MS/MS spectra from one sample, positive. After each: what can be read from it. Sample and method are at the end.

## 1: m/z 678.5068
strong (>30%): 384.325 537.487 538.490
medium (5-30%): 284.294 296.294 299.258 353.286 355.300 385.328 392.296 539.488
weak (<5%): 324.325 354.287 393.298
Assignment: PE 31:0, C36H72NO8P, [M+H]+; phosphatidylethanolamine by its class-specific fragments. It comes off at 8.7 min.
Annotated peaks: m/z 284.294 C18H38NO+ | m/z 296.294 C19H38NO+ | m/z 299.258 C18H35O3+ | m/z 355.300 C25H39O+ | m/z 537.487 C34H65O4+ loss of C2H8NO4P

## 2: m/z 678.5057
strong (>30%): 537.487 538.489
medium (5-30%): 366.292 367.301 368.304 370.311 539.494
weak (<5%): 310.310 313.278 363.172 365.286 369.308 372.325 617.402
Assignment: Lipid: PE 31:0 (C36H72NO8P, [M+H]+). It comes off at 8.9 min.
Annotated peaks: m/z 310.310 C20H40NO+ | m/z 370.311 C25H40NO+ | m/z 372.325 C25H42NO+ | m/z 537.487 C34H65O4+ loss of C2H8NO4P

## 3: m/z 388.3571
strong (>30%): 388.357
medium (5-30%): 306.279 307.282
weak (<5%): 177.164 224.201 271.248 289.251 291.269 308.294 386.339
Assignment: Composition C26H46NO+; not identified further. It comes off at 9.4 min.
Chance of each structure for C26H45NO [M+H]+: CC(C)C1CCC2C(CCC3C(C)(C(=O)NC4CCCCC4)CCCC23C)C1 16% | N,2,2,2-tetracyclohexylacetamide, O=C(NC1CCCCC1)C(C1CCCCC1)(C1CCCCC1)C1CCCCC1 5% | CC(C1CCCCN1)C1CCC2C3CCC4CC(O)CCC4(C)C3CCC12C 3% | not listed 76%
Annotated peaks: m/z 289.251 C20H33O+ loss of C6H13N | m/z 306.279 C20H36NO+ loss of C6H10 | m/z 388.357 C26H46NO+ precursor

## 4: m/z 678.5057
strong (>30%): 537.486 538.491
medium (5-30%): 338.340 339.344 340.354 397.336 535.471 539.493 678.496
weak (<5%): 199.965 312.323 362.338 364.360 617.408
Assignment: PE 31:0, C36H72NO8P, [M+H]+; phosphatidylethanolamine by its class-specific fragments. It comes off at 9.5 min.
Annotated peaks: m/z 338.340 C22H44NO+ | m/z 535.471 C34H63O4+ loss of C2H10NO4P | m/z 537.486 C34H65O4+ loss of C2H8NO4P

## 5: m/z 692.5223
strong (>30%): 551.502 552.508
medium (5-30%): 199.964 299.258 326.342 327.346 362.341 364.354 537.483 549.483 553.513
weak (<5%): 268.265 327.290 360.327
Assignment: Fragments are those of a phosphatidylethanolamine. Mass fits PE 32:0, C37H74NO8P, as [M+H]+. It comes off at 9.5 min.
Annotated peaks: m/z 299.258 C18H35O3+ | m/z 326.342 C21H44NO+ | m/z 327.290 C20H39O3+ | m/z 360.327 C24H42NO+ | m/z 362.341 C24H44NO+ | m/z 551.502 C35H67O4+ loss of C2H8NO4P

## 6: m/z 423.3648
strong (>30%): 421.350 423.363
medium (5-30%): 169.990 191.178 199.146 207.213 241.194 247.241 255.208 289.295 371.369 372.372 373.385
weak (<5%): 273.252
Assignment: Unassigned. It comes off at 10.0 min.

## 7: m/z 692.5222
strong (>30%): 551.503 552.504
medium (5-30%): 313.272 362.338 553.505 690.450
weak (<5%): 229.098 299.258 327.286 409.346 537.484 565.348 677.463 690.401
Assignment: phosphatidylethanolamine; PE 32:0; C37H74NO8P; [M+H]+. It comes off at 10.1 min.
Annotated peaks: m/z 299.258 C18H35O3+ | m/z 551.503 C35H67O4+ loss of C2H8NO4P

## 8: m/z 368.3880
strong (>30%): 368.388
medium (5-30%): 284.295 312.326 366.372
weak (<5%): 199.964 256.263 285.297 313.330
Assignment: Likely formula C24H49NO ([M+H]+, ion C24H50NO+). It comes off at 10.2 min.
Chance of each structure for C24H49NO [M+H]+: N-hexyloctadecanamide, CCCCCCCCCCCCCCCCCC(=O)NCCCCCC 20% | not listed 80%
Annotated peaks: m/z 256.263 C16H34NO+ loss of C8H16 | m/z 284.295 C18H38NO+ loss of C6H12 | m/z 312.326 C20H42NO+ loss of C4H8 | m/z 368.388 C24H50NO+ precursor

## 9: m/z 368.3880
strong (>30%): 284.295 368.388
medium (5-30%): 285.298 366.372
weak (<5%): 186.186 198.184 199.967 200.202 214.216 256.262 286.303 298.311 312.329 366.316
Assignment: Likely formula C24H49NO ([M+H]+, ion C24H50NO+). It comes off at 10.4 min.
Chance of each structure for C24H49NO [M+H]+: N-hexyloctadecanamide, CCCCCCCCCCCCCCCCCC(=O)NCCCCCC 20% | not listed 80%
Annotated peaks: m/z 284.295 C18H38NO+ loss of C6H12 | m/z 368.388 C24H50NO+ precursor

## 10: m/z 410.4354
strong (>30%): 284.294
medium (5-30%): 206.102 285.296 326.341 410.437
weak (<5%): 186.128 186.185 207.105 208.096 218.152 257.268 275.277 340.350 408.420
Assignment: Likely formula C27H55NO ([M+H]+, ion C27H56NO+). Likely class: Fatty Acyls. It comes off at 10.6 min.
Chance of each structure for C27H55NO [M+H]+: N-nonyloctadecanamide, CCCCCCCCCCCCCCCCCC(=O)NCCCCCCCCC 13% | N-(7-methyloctyl)octadecanamide, CCCCCCCCCCCCCCCCCC(=O)NCCCCCCC(C)C 4% | not listed 83%
Annotated peaks: m/z 284.294 C18H38NO+ loss of C9H18 | m/z 326.341 C21H44NO+ loss of C6H12 | m/z 410.437 C27H56NO+ precursor

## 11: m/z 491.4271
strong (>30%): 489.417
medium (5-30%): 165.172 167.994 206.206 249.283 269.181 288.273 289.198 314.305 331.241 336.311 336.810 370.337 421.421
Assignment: No annotation. It comes off at 11.1 min.

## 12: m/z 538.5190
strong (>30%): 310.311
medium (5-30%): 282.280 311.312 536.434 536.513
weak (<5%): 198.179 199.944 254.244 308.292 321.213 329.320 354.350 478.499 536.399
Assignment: Composition C34H68NO3+; not identified further. It comes off at 11.8 min.
Annotated peaks: m/z 282.280 C18H36NO+ | m/z 310.311 C20H40NO+

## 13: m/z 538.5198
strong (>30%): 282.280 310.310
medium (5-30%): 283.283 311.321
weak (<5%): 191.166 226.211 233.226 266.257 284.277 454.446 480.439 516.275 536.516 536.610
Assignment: Likely formula C34H67NO3 ([M+H]+, ion C34H68NO3+). It comes off at 11.8 min.
Annotated peaks: m/z 282.280 C18H36NO+ | m/z 310.310 C20H40NO+

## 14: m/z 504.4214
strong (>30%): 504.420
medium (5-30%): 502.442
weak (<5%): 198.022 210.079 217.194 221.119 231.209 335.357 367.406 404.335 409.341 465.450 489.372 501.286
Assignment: No annotation. It comes off at 12.0 min.

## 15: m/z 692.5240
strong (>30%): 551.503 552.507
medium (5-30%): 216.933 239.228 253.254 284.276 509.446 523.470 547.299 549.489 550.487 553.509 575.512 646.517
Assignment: Level 3: PE 32:0 | C37H74NO8P | [M+H]+. It comes off at 12.2 min.
Annotated peaks: m/z 523.470 C33H63O4+ loss of C4H12NO4P | m/z 549.489 C35H65O4+ loss of C2H10NO4P | m/z 551.503 C35H67O4+ loss of C2H8NO4P | m/z 646.517 C36H73NO6P+ loss of CH2O2

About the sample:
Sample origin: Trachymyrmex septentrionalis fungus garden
Mass spectrometer: maXis
Extract: dichloromethane/methanol
Material: fungus garden
Method: C18 reversed phase, ESI, maXis Q-TOF
Project: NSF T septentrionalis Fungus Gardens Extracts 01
